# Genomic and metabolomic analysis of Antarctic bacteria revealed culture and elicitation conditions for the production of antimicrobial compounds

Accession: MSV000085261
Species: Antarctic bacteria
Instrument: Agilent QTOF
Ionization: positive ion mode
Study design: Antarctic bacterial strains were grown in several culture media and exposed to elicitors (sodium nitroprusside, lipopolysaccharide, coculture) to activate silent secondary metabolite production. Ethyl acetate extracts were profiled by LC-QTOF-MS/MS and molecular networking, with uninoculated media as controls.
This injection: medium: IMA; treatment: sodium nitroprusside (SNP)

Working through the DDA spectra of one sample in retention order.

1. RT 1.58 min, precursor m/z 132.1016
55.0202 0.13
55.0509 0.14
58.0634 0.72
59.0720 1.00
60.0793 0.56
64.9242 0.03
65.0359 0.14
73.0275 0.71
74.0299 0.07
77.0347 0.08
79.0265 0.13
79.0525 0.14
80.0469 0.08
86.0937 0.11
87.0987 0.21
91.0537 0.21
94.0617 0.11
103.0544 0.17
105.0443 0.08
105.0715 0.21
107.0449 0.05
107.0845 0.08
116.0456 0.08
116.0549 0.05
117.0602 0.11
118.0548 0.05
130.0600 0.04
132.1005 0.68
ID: The ion is C6H14NO2+.
Possible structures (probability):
- (2-hydroxy-3-oxopropyl)-trimethylazanium, C[N+](C)(C)CC(O)C=O as [M]+: 0.18
- Beta-alanine betaine, C[N+](C)(C)CCC(=O)[O-] as [M+H]+: 0.14
- none of these: 0.68
Assigned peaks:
- 58.0634 C3H8N+ (C3H6O2 lost)
- 60.0793 C3H10N+ (C3H4O2 lost)
- 73.0275 C3H5O2+ (C3H9N lost)
- 79.0525 C6H7+ (2 H2O + NH3 lost)
- 132.1005 precursor

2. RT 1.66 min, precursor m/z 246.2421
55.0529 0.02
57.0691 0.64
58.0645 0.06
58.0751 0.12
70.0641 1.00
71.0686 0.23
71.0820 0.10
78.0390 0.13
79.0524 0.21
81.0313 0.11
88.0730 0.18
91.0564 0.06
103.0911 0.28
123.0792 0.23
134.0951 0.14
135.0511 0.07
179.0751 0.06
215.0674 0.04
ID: Likely formula C14H31NO2 ([M+H]+, ion C14H32NO2+).
Possible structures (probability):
- 2-[decyl(2-hydroxyethyl)amino]ethanol, CCCCCCCCCCN(CCO)CCO as [M+H]+: 0.26
- Myristic acid, CCCCCCCCCCCCCC(=O)O as [M+NH4]+: 0.07
- none of these: 0.67
Assigned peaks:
- 57.0691 C4H9+
- 58.0645 C3H8N+
- 70.0641 C4H8N+
- 79.0524 C6H7+

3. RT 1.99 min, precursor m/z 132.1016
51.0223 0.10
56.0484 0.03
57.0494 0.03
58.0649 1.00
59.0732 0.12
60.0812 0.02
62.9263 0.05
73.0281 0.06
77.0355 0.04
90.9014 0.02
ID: The ion is C6H14NO2+. Class: Organonitrogen compounds.
Possible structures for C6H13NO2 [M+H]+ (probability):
- Beta-alanine betaine, C[N+](C)(C)CCC(=O)[O-]: 0.42
- none of these: 0.58
Assigned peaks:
- 51.0223 C4H3+ (C2H11NO2 lost)
- 58.0649 C3H8N+ (C3H6O2 lost)
- 73.0281 C3H5O2+ (C3H9N lost)

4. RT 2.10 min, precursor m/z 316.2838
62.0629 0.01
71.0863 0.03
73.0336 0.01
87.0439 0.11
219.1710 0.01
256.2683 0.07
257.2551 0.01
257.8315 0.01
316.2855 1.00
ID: The ion is C18H38NO3+.
Assigned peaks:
- 71.0863 C5H11+
- 87.0439 C4H7O2+
- 316.2855 precursor

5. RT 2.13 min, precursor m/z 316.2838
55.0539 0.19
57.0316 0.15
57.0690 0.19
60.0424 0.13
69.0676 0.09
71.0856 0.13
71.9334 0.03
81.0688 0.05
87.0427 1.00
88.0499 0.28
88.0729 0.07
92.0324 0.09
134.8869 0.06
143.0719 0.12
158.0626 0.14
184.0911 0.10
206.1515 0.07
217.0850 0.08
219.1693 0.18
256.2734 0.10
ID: The ion is C18H38NO3+.
Assigned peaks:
- 55.0539 C4H7+
- 57.0690 C4H9+
- 71.0856 C5H11+
- 81.0688 C6H9+
- 87.0427 C4H7O2+
- 92.0324 C2H6NO3+

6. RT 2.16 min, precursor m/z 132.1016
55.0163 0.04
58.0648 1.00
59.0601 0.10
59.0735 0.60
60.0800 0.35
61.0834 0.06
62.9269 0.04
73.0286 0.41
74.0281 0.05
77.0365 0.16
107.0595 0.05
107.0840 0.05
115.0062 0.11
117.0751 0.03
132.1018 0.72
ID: The ion is C6H14NO2+. Class: Organonitrogen compounds.
Possible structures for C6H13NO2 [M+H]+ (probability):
- Beta-alanine betaine, C[N+](C)(C)CCC(=O)[O-]: 0.44
- none of these: 0.56
Assigned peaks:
- 58.0648 C3H8N+ (C3H6O2 lost)
- 60.0800 C3H10N+ (C3H4O2 lost)
- 73.0286 C3H5O2+ (C3H9N lost)
- 132.1018 precursor

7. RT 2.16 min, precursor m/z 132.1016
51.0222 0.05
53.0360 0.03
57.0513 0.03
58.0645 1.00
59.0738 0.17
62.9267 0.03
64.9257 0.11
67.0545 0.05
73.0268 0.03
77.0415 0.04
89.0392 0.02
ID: The ion is C6H14NO2+.
Possible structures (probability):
- Beta-alanine betaine, C[N+](C)(C)CCC(=O)[O-] as [M]+: 0.26
- Alanine betaine, CC(C(=O)[O-])[N+](C)(C)C as [M+H]+: 0.06
- (3-hydroxy-2-oxopropyl)-trimethylazanium, C[N+](C)(C)CC(=O)CO as [M]+: 0.06
- (2-methoxy-2-oxoethyl)-trimethylazanium, COC(=O)C[N+](C)(C)C as [M]+: 0.04
- none of these: 0.58
Assigned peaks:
- 51.0222 C4H3+ (C2H11NO2 lost)
- 58.0645 C3H8N+ (C3H6O2 lost)
- 67.0545 C5H7+ (CH7NO2 lost)

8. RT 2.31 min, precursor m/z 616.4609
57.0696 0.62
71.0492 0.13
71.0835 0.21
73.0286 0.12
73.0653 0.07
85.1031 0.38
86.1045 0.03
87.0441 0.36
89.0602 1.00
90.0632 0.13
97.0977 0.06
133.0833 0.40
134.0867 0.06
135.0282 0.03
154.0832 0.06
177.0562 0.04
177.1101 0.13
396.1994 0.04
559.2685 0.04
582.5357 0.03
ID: Likely formula C30H62O11 ([M+NH4]+, ion C30H66NO11+).
Possible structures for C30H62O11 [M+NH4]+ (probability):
- CCCCCCCCCCOCCOCCOCCOCCOCCOCCOCCOCCOCCOCCO: 0.46
- none of these: 0.54
Assigned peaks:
- 57.0696 C4H9+
- 71.0492 C4H7O+
- 73.0286 C3H5O2+
- 73.0653 C4H9O+
- 87.0441 C4H7O2+
- 89.0602 C4H9O2+
- 177.1101 C8H17O4+

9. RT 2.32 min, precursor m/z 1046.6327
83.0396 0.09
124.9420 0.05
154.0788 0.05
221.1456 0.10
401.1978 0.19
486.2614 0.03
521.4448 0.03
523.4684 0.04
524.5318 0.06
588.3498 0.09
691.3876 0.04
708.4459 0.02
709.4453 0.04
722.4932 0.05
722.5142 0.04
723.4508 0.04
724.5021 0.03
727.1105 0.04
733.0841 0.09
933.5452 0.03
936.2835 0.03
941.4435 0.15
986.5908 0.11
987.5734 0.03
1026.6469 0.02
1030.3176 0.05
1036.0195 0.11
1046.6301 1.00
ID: No annotation.

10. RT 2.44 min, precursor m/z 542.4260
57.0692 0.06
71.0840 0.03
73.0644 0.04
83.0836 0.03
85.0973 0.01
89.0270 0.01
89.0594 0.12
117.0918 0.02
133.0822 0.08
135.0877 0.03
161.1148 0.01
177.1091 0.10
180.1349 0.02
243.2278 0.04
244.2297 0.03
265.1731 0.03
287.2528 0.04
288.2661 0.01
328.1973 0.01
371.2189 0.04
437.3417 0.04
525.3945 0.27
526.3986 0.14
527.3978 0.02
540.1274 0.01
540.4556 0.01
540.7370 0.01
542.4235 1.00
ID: The ion is C27H60NO9+. Class: Organooxygen compounds.
Assigned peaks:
- 57.0692 C4H9+
- 71.0840 C5H11+
- 73.0644 C4H9O+
- 83.0836 C6H11+
- 89.0594 C4H9O2+
- 117.0918 C6H13O2+
- 328.1973 C13H30NO8+
- 437.3417 C23H49O7+
- 525.3945 C27H57O9+ (NH3 lost)
- 526.3986 C26H56NO9+ (CH4 lost)
- 542.4235 precursor

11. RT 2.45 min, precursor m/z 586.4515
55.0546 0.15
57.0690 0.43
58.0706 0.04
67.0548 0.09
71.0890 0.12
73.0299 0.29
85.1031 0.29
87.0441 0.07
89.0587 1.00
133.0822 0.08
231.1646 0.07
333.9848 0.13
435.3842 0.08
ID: Likely formula C29H60O10 ([M+NH4]+, ion C29H64NO10+).
Possible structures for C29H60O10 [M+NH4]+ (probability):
- CCCCCCCCCCCOCCOCCOCCOCCOCCOCCOCCOCCOCCO: 0.52
- none of these: 0.48
Assigned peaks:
- 55.0546 C4H7+
- 57.0690 C4H9+
- 67.0548 C5H7+
- 87.0441 C4H7O2+
- 89.0587 C4H9O2+
- 435.3842 C28H51O3+

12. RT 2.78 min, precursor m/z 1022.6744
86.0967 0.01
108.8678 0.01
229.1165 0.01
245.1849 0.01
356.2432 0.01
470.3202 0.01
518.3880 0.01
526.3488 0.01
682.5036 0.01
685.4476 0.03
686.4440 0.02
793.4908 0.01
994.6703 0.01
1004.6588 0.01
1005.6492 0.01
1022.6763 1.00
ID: [M+H]+ of C52H91N7O13: Surfactin, CCCCCCCCCCCC1CC(=O)NC(CCC(=O)O)C(=O)NC(CC(C)C)C(=O)NC(CC(C)C)C(=O)NC(C(C)C)C(=O)NC(CC(=O)O)C(=O)NC(CC(C)C)C(=O)NC(CC(C)C)C(=O)O1, or an isomer much like it.
Possible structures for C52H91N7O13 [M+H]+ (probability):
- Surfactin B, CC(C)CCCCCCCCC1CC(=O)NC(CCC(=O)O)C(=O)NC(CC(C)C)C(=O)NC(CC(C)C)C(=O)NC(C(C)C)C(=O)NC(CC(=O)O)C(=O)NC(CC(C)C)C(=O)NC(CC(C)C)C(=O)O1: 0.30
- Surfactin, CCCCCCCCCCCC1CC(=O)NC(CCC(=O)O)C(=O)NC(CC(C)C)C(=O)NC(CC(C)C)C(=O)NC(C(C)C)C(=O)NC(CC(=O)O)C(=O)NC(CC(C)C)C(=O)NC(CC(C)C)C(=O)O1: 0.14
- CCC(C)CCCCCCCC1CC(=O)NC(CCC(=O)O)C(=O)NC(CC(C)C)C(=O)NC(CC(C)C)C(=O)NC(C(C)C)C(=O)NC(CC(=O)O)C(=O)NC(CC(C)C)C(=O)NC(CC(C)C)C(=O)O1: 0.13
- CCC(C)C1NC(=O)C(CC(C)C)NC(=O)C(CC(=O)O)NC(=O)C(C(C)C)NC(=O)C(CC(C)C)NC(=O)C(CC(C)C)NC(=O)C(CCC(=O)O)NC(=O)CC(CCCCCCCCC(C)C)OC1=O: 0.09
- none of these: 0.34
Assigned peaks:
- 86.0967 C5H12N+
- 245.1849 C12H25N2O3+
- 1004.6588 C52H90N7O12+ (H2O lost)
- 1005.6492 C52H89N6O13+ (NH3 lost)
- 1022.6763 precursor

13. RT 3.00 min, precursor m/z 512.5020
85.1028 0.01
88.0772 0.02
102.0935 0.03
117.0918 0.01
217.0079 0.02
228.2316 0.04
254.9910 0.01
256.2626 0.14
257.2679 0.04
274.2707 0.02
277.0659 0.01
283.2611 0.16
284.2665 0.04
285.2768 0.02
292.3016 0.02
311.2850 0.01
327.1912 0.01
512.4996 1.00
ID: The ion is C32H66NO3+.
Assigned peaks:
- 117.0918 C6H13O2+
- 228.2316 C14H30NO+
- 256.2626 C16H34NO+
- 274.2707 C16H36NO2+
- 283.2611 C18H35O2+
- 285.2768 C18H37O2+
- 512.4996 precursor

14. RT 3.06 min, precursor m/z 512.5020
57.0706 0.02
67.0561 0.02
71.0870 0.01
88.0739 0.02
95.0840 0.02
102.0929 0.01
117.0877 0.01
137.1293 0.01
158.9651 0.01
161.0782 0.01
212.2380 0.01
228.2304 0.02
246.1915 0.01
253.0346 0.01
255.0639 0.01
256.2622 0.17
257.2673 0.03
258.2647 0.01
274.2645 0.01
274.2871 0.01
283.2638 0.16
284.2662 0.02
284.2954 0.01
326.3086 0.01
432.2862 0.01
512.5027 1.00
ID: The ion is C32H66NO3+.
Assigned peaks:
- 57.0706 C4H9+
- 88.0739 C4H10NO+
- 95.0840 C7H11+
- 228.2304 C14H30NO+
- 256.2622 C16H34NO+
- 283.2638 C18H35O2+
- 512.5027 precursor

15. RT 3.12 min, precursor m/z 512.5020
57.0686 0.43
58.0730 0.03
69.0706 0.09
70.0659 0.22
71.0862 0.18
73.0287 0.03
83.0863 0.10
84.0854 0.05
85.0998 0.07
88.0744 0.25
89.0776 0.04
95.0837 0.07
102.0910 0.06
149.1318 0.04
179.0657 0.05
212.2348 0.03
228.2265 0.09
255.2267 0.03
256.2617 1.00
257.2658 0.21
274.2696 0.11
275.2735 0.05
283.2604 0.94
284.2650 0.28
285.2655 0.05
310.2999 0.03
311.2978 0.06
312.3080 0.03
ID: The ion is C32H66NO3+.
Assigned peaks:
- 57.0686 C4H9+
- 69.0706 C5H9+
- 70.0659 C4H8N+
- 71.0862 C5H11+
- 83.0863 C6H11+
- 85.0998 C6H13+
- 88.0744 C4H10NO+
- 95.0837 C7H11+
- 102.0910 C5H12NO+
- 149.1318 C11H17+
- 256.2617 C16H34NO+
- 283.2604 C18H35O2+

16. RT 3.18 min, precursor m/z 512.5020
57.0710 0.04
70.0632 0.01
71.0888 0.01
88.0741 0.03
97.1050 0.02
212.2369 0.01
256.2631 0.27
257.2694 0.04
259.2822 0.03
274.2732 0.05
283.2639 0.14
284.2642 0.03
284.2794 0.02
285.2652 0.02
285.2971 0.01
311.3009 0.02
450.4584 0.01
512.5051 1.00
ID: The ion is C32H66NO3+.
Assigned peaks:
- 57.0710 C4H9+
- 88.0741 C4H10NO+
- 212.2369 C14H30N+
- 256.2631 C16H34NO+
- 274.2732 C16H36NO2+
- 283.2639 C18H35O2+
- 512.5051 precursor

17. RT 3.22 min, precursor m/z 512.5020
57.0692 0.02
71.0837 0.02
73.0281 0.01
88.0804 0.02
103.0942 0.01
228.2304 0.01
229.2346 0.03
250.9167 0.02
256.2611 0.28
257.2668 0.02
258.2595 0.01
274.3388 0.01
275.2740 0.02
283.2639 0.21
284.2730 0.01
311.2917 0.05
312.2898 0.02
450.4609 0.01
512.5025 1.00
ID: The ion is C32H66NO3+.
Assigned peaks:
- 57.0692 C4H9+
- 71.0837 C5H11+
- 228.2304 C14H30NO+
- 256.2611 C16H34NO+
- 275.2740 C20H35+
- 283.2639 C18H35O2+
- 311.2917 C20H39O2+
- 312.2898 C19H38NO2+
- 450.4609 C30H60NO+ (C2H6O2 lost)
- 512.5025 precursor

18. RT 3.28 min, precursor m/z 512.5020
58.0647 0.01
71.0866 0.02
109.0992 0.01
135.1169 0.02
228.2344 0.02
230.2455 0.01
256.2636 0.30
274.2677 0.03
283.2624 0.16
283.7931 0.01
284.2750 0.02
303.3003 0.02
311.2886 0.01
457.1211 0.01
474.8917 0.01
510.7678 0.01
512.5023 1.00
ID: The ion is C32H66NO3+.
Assigned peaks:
- 71.0866 C5H11+
- 135.1169 C10H15+
- 256.2636 C16H34NO+
- 283.2624 C18H35O2+
- 512.5023 precursor

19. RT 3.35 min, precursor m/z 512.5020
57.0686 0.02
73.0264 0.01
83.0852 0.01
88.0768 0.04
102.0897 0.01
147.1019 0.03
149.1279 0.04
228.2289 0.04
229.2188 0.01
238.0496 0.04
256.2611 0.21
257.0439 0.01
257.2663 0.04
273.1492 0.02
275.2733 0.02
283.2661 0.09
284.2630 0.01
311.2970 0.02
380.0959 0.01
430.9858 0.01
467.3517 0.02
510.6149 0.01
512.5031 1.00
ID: The ion is C32H66NO3+.
Assigned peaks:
- 57.0686 C4H9+
- 88.0768 C4H10NO+
- 102.0897 C5H12NO+
- 147.1019 C7H15O3+
- 256.2611 C16H34NO+
- 275.2733 C20H35+
- 512.5031 precursor

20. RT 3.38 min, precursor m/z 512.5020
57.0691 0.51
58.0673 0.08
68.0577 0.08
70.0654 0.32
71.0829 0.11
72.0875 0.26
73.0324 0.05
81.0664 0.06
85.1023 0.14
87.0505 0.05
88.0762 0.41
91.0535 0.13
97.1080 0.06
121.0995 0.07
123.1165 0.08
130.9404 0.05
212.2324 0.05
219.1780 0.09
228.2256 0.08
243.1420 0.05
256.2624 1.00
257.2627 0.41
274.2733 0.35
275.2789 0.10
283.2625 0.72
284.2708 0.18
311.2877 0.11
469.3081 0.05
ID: The ion is C32H66NO3+.
Assigned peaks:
- 57.0691 C4H9+
- 85.1023 C6H13+
- 91.0535 C7H7+
- 121.0995 C9H13+
- 123.1165 C9H15+
- 256.2624 C16H34NO+
- 274.2733 C16H36NO2+
- 283.2625 C18H35O2+

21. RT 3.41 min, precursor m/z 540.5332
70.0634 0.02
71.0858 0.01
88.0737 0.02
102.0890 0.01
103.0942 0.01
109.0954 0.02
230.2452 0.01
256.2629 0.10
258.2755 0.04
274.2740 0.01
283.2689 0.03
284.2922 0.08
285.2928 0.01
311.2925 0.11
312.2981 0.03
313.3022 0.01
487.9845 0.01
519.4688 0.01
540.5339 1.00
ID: The ion is C34H70NO3+.
Assigned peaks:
- 70.0634 C4H8N+
- 71.0858 C5H11+
- 230.2452 C14H32NO+
- 256.2629 C16H34NO+
- 274.2740 C16H36NO2+
- 284.2922 C18H38NO+
- 311.2925 C20H39O2+
- 540.5339 precursor

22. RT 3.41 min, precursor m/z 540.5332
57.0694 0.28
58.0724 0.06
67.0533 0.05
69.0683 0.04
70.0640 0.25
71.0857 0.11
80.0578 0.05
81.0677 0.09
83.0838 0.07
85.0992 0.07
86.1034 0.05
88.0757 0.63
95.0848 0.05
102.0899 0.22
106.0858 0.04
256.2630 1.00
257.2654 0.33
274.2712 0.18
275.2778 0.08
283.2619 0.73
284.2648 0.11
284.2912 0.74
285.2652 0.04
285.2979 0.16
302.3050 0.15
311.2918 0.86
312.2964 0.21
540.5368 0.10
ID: The ion is C34H70NO3+.
Assigned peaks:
- 57.0694 C4H9+
- 67.0533 C5H7+
- 69.0683 C5H9+
- 70.0640 C4H8N+
- 71.0857 C5H11+
- 83.0838 C6H11+
- 88.0757 C4H10NO+
- 95.0848 C7H11+
- 102.0899 C5H12NO+
- 106.0858 C4H12NO2+
- 256.2630 C16H34NO+
- 274.2712 C16H36NO2+
- 283.2619 C18H35O2+
- 284.2912 C18H38NO+
- 302.3050 C18H40NO2+
- 311.2918 C20H39O2+
- 540.5368 precursor
